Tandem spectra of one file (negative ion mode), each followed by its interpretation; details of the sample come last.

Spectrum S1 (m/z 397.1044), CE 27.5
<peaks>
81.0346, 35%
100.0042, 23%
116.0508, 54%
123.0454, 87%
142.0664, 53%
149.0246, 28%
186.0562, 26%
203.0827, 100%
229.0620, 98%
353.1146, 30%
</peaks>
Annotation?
Ion C20H17N2O7-, likely [M-H]- of C20H18N2O7; structure open. Class: Carboxylic acids and derivatives. Confidence 0.99.
Assigned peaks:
353.1146 = C19H17N2O5-
229.0620 = C12H9N2O3-
203.0827 = C11H11N2O2-
186.0562 = C11H8NO2-
149.0246 = C8H5O3-
142.0664 = C10H8N-
123.0454 = C7H7O2-
116.0508 = C8H6N-
100.0042 = C3H2NO3-
81.0346 = C5H5O-

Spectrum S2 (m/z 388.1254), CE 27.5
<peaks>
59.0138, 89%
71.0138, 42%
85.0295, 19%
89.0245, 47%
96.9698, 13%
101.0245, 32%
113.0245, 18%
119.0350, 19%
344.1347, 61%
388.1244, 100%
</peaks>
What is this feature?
Ion C16H22NO10-, likely [M-H]- of C16H23NO10; structure open. Confidence 0.97.
Assigned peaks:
388.1244 = precursor
119.0350 = C4H7O4-
113.0245 = C5H5O3-
101.0245 = C4H5O3-
89.0245 = C3H5O3-
85.0295 = C4H5O2-
71.0138 = C3H3O2-
59.0138 = C2H3O2-

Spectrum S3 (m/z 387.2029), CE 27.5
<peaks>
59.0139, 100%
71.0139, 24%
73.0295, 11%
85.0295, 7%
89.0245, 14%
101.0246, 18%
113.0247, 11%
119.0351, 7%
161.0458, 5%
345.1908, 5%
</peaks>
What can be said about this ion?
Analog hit: 2-(6-hydroxy-2,6-dimethylocta-2,7-dienoxy)-6-(hydroxymethyl)oxane-3,4,5-triol | C=CC(C)(O)CCC=C(C)COC1OC(CO)C(O)C(O)C1O | [M-H]- | delta +56.0262 | +C3H4O. So [M-H]- of C19H32O8. The scaffold is a hypothesis.
Assigned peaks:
161.0458 = C6H9O5-
119.0351 = C4H7O4-
113.0247 = C5H5O3-
101.0246 = C4H5O3-
89.0245 = C3H5O3-
85.0295 = C4H5O2-
73.0295 = C3H5O2-
71.0139 = C3H3O2-
59.0139 = C2H3O2-

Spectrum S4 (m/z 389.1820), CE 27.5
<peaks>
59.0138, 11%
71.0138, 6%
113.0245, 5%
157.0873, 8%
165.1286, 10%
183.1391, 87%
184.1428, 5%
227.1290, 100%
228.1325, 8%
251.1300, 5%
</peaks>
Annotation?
The ion is C18H29O9-. Confidence 1.00.
Assigned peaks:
251.1300 = C14H19O4-
227.1290 = C12H19O4-
183.1391 = C11H19O2-
165.1286 = C11H17O-
157.0873 = C8H13O3-
113.0245 = C5H5O3-
71.0138 = C3H3O2-
59.0138 = C2H3O2-

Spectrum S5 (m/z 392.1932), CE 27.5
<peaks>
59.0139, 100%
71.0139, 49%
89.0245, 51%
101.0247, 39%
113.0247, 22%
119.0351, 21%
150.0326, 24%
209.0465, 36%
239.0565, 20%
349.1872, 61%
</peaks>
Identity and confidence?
The ion is C17H30NO9-. Confidence 0.99.
Assigned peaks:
349.1872 = C16H29O8-
209.0465 = C10H9O5-
150.0326 = C8H6O3-•
119.0351 = C4H7O4-
113.0247 = C5H5O3-
101.0247 = C4H5O3-
89.0245 = C3H5O3-
71.0139 = C3H3O2-
59.0139 = C2H3O2-

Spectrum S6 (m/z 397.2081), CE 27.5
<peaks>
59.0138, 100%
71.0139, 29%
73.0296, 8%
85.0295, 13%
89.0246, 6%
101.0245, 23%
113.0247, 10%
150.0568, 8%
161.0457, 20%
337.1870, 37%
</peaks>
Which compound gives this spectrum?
The ion is C17H33O10-. Confidence 0.98.
Assigned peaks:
337.1870 = C15H29O8-
161.0457 = C6H9O5-
113.0247 = C5H5O3-
101.0245 = C4H5O3-
89.0246 = C3H5O3-
85.0295 = C4H5O2-
73.0296 = C3H5O2-
71.0139 = C3H3O2-
59.0138 = C2H3O2-

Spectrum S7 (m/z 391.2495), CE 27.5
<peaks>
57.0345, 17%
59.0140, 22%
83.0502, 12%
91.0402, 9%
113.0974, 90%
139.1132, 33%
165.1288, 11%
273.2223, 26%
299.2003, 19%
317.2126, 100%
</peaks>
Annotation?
The ion is C23H35O5-. Class: Fatty Acyls. Confidence 1.00.
Assigned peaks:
317.2126 = C20H29O3-
273.2223 = C19H29O-
165.1288 = C11H17O-
139.1132 = C9H15O-
113.0974 = C7H13O-
91.0402 = C3H7O3-
83.0502 = C5H7O-
59.0140 = C2H3O2-
57.0345 = C3H5O-

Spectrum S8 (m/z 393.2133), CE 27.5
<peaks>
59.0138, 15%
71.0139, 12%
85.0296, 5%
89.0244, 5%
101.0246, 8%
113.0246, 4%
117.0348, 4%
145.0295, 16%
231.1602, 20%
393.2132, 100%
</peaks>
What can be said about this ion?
Ion C18H33O9-, likely [M-H]- of C18H34O9; structure open. Class: Fatty Acyls. Confidence 0.96.
Assigned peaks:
393.2132 = precursor
231.1602 = C12H23O4-
145.0295 = C9H5O2-
117.0348 = C8H5O-
113.0246 = C5H5O3-
101.0246 = C4H5O3-
89.0244 = C3H5O3-
85.0296 = C4H5O2-
71.0139 = C3H3O2-
59.0138 = C2H3O2-

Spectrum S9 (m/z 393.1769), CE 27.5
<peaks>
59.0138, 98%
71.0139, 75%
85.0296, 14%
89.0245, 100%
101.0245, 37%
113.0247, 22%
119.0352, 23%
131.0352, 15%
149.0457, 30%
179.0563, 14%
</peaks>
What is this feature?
The ion is C17H29O10-. Class: Fatty Acyls. Confidence 1.00.
Assigned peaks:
179.0563 = C6H11O6-
149.0457 = C5H9O5-
131.0352 = C5H7O4-
119.0352 = C4H7O4-
113.0247 = C5H5O3-
101.0245 = C4H5O3-
89.0245 = C3H5O3-
85.0296 = C4H5O2-
71.0139 = C3H3O2-
59.0138 = C2H3O2-

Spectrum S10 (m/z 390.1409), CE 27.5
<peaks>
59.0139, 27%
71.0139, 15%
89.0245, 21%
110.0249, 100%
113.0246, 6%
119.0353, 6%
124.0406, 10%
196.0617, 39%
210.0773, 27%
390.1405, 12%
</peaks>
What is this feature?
Ion C16H24NO10-, likely [M-H]- of C16H25NO10; structure open. Confidence 0.93.
Assigned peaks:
390.1405 = precursor
210.0773 = C10H12NO4-
196.0617 = C9H10NO4-
124.0406 = C6H6NO2-
119.0353 = C4H7O4-
113.0246 = C5H5O3-
110.0249 = C5H4NO2-
89.0245 = C3H5O3-
71.0139 = C3H3O2-
59.0139 = C2H3O2-

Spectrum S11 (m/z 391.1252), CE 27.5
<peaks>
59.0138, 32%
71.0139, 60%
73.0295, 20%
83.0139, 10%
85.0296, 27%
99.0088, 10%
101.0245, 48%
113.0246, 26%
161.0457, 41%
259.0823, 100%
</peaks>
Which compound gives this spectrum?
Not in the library, but it fragments like 4-(4-Hydroxyphenyl)-2-butanyl 6-O-[(4xi)-alpha-L-threo-pentofuranosyl]-beta-D-glucopyranoside (CC(CCc1ccc(O)cc1)OC1OC(COC2OC(CO)C(O)C2O)C(O)C(O)C1O) offset by -68.0626 = -C5H8. Likely C16H24O11, observed as [M-H]-. The formula is firmer than the structure.
Assigned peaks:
259.0823 = C11H15O7-
161.0457 = C6H9O5-
113.0246 = C5H5O3-
101.0245 = C4H5O3-
99.0088 = C4H3O3-
85.0296 = C4H5O2-
83.0139 = C4H3O2-
73.0295 = C3H5O2-
71.0139 = C3H3O2-
59.0138 = C2H3O2-

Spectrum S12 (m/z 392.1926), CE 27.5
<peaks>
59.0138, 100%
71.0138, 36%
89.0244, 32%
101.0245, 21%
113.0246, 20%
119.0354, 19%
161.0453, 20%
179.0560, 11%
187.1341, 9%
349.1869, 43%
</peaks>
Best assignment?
The ion is C17H30NO9-. Class: Fatty Acyls. Confidence 0.99.
Assigned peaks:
349.1869 = C16H29O8-
187.1341 = C10H19O3-
179.0560 = C6H11O6-
161.0453 = C6H9O5-
119.0354 = C4H7O4-
113.0246 = C5H5O3-
101.0245 = C4H5O3-
89.0244 = C3H5O3-
71.0138 = C3H3O2-
59.0138 = C2H3O2-

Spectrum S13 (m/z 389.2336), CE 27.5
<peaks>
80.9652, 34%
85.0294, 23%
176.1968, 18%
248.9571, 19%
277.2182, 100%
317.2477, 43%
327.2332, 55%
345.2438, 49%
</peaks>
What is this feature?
Ion C23H33O5-, likely [M-H]- of C23H34O5; structure open. Confidence 0.94.
Assigned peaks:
345.2438 = C22H33O3-
327.2332 = C22H31O2-
277.2182 = C18H29O2-
85.0294 = C4H5O2-
Ranked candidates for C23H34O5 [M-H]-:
CCCCCC=CCC=CCC=CCCCCC(=O)OCC1=CC(=O)OC1O (in silico) (0.07)
CC1=C(O)C(C)(CCCCCC(C)CCCCc2ccc(O)cc2)OOC1=O (0.06)
other (0.87)

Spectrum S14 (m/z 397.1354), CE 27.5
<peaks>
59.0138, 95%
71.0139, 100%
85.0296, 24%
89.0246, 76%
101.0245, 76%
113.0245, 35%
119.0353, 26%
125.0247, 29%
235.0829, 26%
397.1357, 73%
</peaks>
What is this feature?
The ion is C15H25O12-. Confidence 1.00.
Assigned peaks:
397.1357 = precursor
235.0829 = C9H15O7-
125.0247 = C6H5O3-
119.0353 = C4H7O4-
113.0245 = C5H5O3-
101.0245 = C4H5O3-
89.0246 = C3H5O3-
85.0296 = C4H5O2-
71.0139 = C3H3O2-
59.0138 = C2H3O2-

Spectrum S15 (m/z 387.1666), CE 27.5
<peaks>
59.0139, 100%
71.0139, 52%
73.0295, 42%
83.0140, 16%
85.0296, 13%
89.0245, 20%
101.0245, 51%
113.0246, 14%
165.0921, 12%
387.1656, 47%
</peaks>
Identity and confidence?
Ion C18H27O9-, likely [M-H]- of C18H28O9; structure open. Class: Prenol lipids. Confidence 0.99.
Assigned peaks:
387.1656 = precursor
165.0921 = C10H13O2-
113.0246 = C5H5O3-
101.0245 = C4H5O3-
89.0245 = C3H5O3-
85.0296 = C4H5O2-
83.0140 = C4H3O2-
73.0295 = C3H5O2-
71.0139 = C3H3O2-
59.0139 = C2H3O2-
Ranked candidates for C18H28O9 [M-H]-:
CC(=O)OCC1OC(OCC=C(C)CCC=C(C)C(=O)O)C(O)C(O)C1O (in silico) (0.19)
CC(=O)OCC1OC(OCC(C)=CCCC(C)=CC(=O)O)C(O)C(O)C1O (in silico) (0.04)
other (0.77)

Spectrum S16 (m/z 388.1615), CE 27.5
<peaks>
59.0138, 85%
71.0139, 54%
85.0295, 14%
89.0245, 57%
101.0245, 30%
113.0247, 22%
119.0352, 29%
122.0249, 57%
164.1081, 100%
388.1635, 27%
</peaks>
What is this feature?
The ion is C17H26NO9-. Confidence 1.00.
Assigned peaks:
388.1635 = precursor
164.1081 = C10H14NO-
122.0249 = C6H4NO2-
119.0352 = C4H7O4-
113.0247 = C5H5O3-
101.0245 = C4H5O3-
89.0245 = C3H5O3-
85.0295 = C4H5O2-
71.0139 = C3H3O2-
59.0138 = C2H3O2-

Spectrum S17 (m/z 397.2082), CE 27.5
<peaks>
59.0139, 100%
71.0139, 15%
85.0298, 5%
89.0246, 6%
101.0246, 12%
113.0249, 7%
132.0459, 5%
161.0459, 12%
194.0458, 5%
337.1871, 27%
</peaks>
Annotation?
The ion is C17H33O10-. Confidence 0.98.
Assigned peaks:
337.1871 = C15H29O8-
161.0459 = C6H9O5-
113.0249 = C5H5O3-
101.0246 = C4H5O3-
89.0246 = C3H5O3-
85.0298 = C4H5O2-
71.0139 = C3H3O2-
59.0139 = C2H3O2-

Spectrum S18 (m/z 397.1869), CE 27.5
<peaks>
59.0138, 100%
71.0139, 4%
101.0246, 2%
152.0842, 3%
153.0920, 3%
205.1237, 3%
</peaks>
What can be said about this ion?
Ion C20H29O8-, likely [M-H]- of C20H30O8; structure open. Confidence 0.94.
Assigned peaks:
59.0138 = C2H3O2-

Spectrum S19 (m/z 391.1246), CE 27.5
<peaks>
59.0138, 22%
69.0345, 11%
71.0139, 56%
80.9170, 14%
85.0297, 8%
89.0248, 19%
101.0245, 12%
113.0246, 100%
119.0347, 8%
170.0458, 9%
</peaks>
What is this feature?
Ion C16H23O11-, likely [M-H]- of C16H24O11; structure open. Confidence 0.84.
Assigned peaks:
119.0347 = C4H7O4-
113.0246 = C5H5O3-
101.0245 = C4H5O3-
89.0248 = C3H5O3-
85.0297 = C4H5O2-
71.0139 = C3H3O2-
69.0345 = C4H5O-
59.0138 = C2H3O2-

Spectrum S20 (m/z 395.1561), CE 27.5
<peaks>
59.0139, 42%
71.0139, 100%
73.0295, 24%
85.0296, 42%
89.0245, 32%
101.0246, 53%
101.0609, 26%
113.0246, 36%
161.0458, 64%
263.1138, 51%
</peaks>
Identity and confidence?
Level 3: related to the [M-H]- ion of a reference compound, CCCOC1OC(CO)C(O)C(O)C1OC1OCC(O)C(O)C1O, with +C2H2O (+42.0106 Da). That gives C16H28O11 ([M-H]-). Reads as an acetyl group added. The scaffold is a hypothesis.
Assigned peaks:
263.1138 = C11H19O7-
161.0458 = C6H9O5-
113.0246 = C5H5O3-
101.0246 = C4H5O3-
89.0245 = C3H5O3-
85.0296 = C4H5O2-
73.0295 = C3H5O2-
71.0139 = C3H3O2-
59.0139 = C2H3O2-

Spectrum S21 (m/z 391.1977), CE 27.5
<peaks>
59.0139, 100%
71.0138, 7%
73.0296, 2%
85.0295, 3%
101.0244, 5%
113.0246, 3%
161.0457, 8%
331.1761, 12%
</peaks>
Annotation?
The ion is C18H31O9-. Class: Fatty Acyls. Confidence 1.00.
Assigned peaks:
331.1761 = C16H27O7-
161.0457 = C6H9O5-
101.0244 = C4H5O3-
71.0138 = C3H3O2-
59.0139 = C2H3O2-

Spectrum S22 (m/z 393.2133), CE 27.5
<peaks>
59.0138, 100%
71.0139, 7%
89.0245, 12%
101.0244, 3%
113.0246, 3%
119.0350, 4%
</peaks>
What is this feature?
The ion is C18H33O9-. Class: Fatty Acyls. Confidence 0.98.
Assigned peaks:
89.0245 = C3H5O3-
71.0139 = C3H3O2-
59.0138 = C2H3O2-

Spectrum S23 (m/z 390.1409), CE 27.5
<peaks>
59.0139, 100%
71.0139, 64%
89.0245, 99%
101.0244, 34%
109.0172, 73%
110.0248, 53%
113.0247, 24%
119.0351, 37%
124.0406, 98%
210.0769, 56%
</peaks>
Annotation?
Ion C16H24NO10-, likely [M-H]- of C16H25NO10; structure open. Confidence 0.94.
Assigned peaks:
210.0769 = C10H12NO4-
124.0406 = C6H6NO2-
119.0351 = C4H7O4-
113.0247 = C5H5O3-
110.0248 = C5H4NO2-
109.0172 = C5H3NO2-•
101.0244 = C4H5O3-
89.0245 = C3H5O3-
71.0139 = C3H3O2-
59.0139 = C2H3O2-

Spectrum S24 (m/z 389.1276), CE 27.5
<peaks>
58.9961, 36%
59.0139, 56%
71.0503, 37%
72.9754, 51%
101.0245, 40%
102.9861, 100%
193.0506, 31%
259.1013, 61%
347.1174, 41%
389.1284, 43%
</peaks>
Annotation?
Formula only (level 4): ion C17H25O8S-; adduct uncertain.
Assigned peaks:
389.1284 = precursor
347.1174 = C15H23O7S-
259.1013 = C12H19O4S-
193.0506 = C10H9O4-
102.9861 = C3H3O2S-
101.0245 = C4H5O3-
72.9754 = C2HOS-
71.0503 = C4H7O-
59.0139 = C2H3O2-
58.9961 = C2H3S-

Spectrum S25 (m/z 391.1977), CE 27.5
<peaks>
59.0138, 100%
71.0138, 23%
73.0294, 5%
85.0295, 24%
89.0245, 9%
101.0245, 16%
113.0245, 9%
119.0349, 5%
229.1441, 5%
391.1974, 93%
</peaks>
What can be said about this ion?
The ion is C18H31O9-. Class: Fatty Acyls. Confidence 1.00.
Assigned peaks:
391.1974 = precursor
119.0349 = C4H7O4-
113.0245 = C5H5O3-
101.0245 = C4H5O3-
89.0245 = C3H5O3-
85.0295 = C4H5O2-
73.0294 = C3H5O2-
71.0138 = C3H3O2-
59.0138 = C2H3O2-

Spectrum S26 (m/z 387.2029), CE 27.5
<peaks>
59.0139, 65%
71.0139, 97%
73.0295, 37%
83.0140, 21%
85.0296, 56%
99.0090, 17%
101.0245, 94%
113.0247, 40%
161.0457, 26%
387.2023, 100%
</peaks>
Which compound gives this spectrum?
Ion C19H31O8-, likely [M-H]- of C19H32O8; structure open. Confidence 0.96.
Assigned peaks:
387.2023 = precursor
161.0457 = C6H9O5-
113.0247 = C5H5O3-
101.0245 = C4H5O3-
99.0090 = C4H3O3-
85.0296 = C4H5O2-
83.0140 = C4H3O2-
73.0295 = C3H5O2-
71.0139 = C3H3O2-
59.0139 = C2H3O2-

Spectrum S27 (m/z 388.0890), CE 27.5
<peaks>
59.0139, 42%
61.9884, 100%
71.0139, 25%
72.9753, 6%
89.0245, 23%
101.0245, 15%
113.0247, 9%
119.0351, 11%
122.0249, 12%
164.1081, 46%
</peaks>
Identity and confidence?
Precursor ion composition C15H18NO11-; no structure assigned.
Assigned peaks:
164.1081 = C10H14NO-
122.0249 = C6H4NO2-
119.0351 = C4H7O4-
113.0247 = C5H5O3-
101.0245 = C4H5O3-
89.0245 = C3H5O3-
71.0139 = C3H3O2-
59.0139 = C2H3O2-

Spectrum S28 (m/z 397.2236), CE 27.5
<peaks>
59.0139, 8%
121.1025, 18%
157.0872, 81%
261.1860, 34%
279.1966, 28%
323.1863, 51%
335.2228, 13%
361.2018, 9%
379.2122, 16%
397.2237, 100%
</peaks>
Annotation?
The ion is C21H33O7-. Confidence 1.00.
Assigned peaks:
397.2237 = precursor
361.2018 = C21H29O5-
335.2228 = C20H31O4-
323.1863 = C18H27O5-
279.1966 = C17H27O3-
261.1860 = C17H25O2-
157.0872 = C8H13O3-
121.1025 = C9H13-
59.0139 = C2H3O2-

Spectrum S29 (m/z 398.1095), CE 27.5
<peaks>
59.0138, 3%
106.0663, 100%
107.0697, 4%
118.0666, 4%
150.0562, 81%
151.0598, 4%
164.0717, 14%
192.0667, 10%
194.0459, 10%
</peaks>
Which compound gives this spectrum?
Level 4: C17H21NO10 | [M-H]-.
Assigned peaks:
194.0459 = C9H8NO4-
192.0667 = C10H10NO3-
164.0717 = C9H10NO2-
150.0562 = C8H8NO2-
106.0663 = C7H8N-

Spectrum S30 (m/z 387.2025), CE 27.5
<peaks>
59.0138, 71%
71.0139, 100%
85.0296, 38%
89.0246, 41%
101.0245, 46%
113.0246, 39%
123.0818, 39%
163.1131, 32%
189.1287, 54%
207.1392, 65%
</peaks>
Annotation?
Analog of 2-(6-hydroxy-2,6-dimethylocta-2,7-dienoxy)-6-(hydroxymethyl)oxane-3,4,5-triol (C=CC(C)(O)CCC=C(C)COC1OC(CO)C(O)C(O)C1O); mass difference +56.0262, +C3H4O. So [M-H]- of C19H32O8. The link is tentative.
Assigned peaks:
207.1392 = C13H19O2-
113.0246 = C5H5O3-
101.0245 = C4H5O3-
89.0246 = C3H5O3-
85.0296 = C4H5O2-
71.0139 = C3H3O2-
59.0138 = C2H3O2-

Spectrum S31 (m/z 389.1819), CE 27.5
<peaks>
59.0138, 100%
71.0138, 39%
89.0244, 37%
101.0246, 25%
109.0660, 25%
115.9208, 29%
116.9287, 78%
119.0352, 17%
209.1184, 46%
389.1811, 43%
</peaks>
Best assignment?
The ion is C18H29O9-. Class: Fatty Acyls. Confidence 1.00.
Assigned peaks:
389.1811 = precursor
209.1184 = C12H17O3-
119.0352 = C4H7O4-
109.0660 = C7H9O-
101.0246 = C4H5O3-
89.0244 = C3H5O3-
71.0138 = C3H3O2-
59.0138 = C2H3O2-

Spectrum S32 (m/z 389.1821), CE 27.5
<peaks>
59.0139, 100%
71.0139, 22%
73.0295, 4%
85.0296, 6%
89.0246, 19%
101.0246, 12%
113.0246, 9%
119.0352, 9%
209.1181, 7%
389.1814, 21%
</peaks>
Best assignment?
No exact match. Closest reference: 12:4+3O fatty acyl hexoside, O=C(O)CC1CCC(=O)C1CC=CCCOC1OC(CO)C(O)C(O)C1O ([M-H]- 387.1661), shifted by +2.0157 (+H2). Likely C18H30O9, observed as [M-H]-. The link is tentative.
Assigned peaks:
389.1814 = precursor
209.1181 = C12H17O3-
119.0352 = C4H7O4-
113.0246 = C5H5O3-
101.0246 = C4H5O3-
89.0246 = C3H5O3-
85.0296 = C4H5O2-
73.0295 = C3H5O2-
71.0139 = C3H3O2-
59.0139 = C2H3O2-

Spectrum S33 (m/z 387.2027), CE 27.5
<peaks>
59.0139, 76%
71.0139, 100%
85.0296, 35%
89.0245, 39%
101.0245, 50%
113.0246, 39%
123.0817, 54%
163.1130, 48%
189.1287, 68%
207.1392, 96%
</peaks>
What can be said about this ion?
Ion C19H31O8-, likely [M-H]- of C19H32O8; structure open. Confidence 0.93.
Assigned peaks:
207.1392 = C13H19O2-
189.1287 = C13H17O-
163.1130 = C11H15O-
123.0817 = C8H11O-
113.0246 = C5H5O3-
101.0245 = C4H5O3-
89.0245 = C3H5O3-
85.0296 = C4H5O2-
71.0139 = C3H3O2-
59.0139 = C2H3O2-

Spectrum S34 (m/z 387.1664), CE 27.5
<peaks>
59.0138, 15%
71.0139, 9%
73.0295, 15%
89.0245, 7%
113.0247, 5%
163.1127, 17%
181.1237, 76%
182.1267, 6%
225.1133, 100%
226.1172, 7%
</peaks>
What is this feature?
Ion C18H27O9-, likely [M-H]- of C18H28O9; structure open. Confidence 0.74.
Assigned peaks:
225.1133 = C12H17O4-
181.1237 = C11H17O2-
163.1127 = C11H15O-
113.0247 = C5H5O3-
89.0245 = C3H5O3-
73.0295 = C3H5O2-
71.0139 = C3H3O2-
59.0138 = C2H3O2-

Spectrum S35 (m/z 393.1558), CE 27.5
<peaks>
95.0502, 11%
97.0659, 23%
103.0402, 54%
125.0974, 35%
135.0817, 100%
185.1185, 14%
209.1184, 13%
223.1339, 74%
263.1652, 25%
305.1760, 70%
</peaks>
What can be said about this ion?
Ion formula probably C20H25O8-. Confidence 0.84.
Assigned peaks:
305.1760 = C18H25O4-
263.1652 = C16H23O3-
223.1339 = C13H19O3-
209.1184 = C12H17O3-
185.1185 = C10H17O3-
135.0817 = C9H11O-
125.0974 = C8H13O-
103.0402 = C4H7O3-
97.0659 = C6H9O-
95.0502 = C6H7O-

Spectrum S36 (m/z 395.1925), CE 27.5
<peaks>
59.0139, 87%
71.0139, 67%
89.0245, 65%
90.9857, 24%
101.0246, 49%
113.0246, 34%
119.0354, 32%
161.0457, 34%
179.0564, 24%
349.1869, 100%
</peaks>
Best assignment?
The ion is C17H31O10-. Confidence 1.00.
Assigned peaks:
349.1869 = C16H29O8-
179.0564 = C6H11O6-
161.0457 = C6H9O5-
119.0354 = C4H7O4-
113.0246 = C5H5O3-
101.0246 = C4H5O3-
89.0245 = C3H5O3-
71.0139 = C3H3O2-
59.0139 = C2H3O2-

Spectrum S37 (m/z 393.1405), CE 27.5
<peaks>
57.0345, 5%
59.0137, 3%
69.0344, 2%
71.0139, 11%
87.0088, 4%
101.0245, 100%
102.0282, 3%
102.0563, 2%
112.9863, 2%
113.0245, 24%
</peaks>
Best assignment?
Ion formula probably C16H25O11-. Confidence 0.87.
Assigned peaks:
113.0245 = C5H5O3-
101.0245 = C4H5O3-
87.0088 = C3H3O3-
71.0139 = C3H3O2-
57.0345 = C3H5O-

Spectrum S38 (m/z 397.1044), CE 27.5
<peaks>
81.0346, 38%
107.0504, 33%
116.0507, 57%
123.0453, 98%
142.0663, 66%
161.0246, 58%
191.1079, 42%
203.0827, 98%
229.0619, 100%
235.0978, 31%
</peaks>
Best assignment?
Ion C20H17N2O7-, likely [M-H]- of C20H18N2O7; structure open. Class: Carboxylic acids and derivatives. Confidence 0.98.
Assigned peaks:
229.0619 = C12H9N2O3-
203.0827 = C11H11N2O2-
161.0246 = C9H5O3-
142.0663 = C10H8N-
123.0453 = C7H7O2-
116.0507 = C8H6N-
107.0504 = C7H7O-
81.0346 = C5H5O-

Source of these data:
Species named by the depositors: Lygodium japonicum
Mass spectrometer: Q Exactive
Project: Reference metabolome of Lygodium japonicum, several tissues, redundant spectra removed
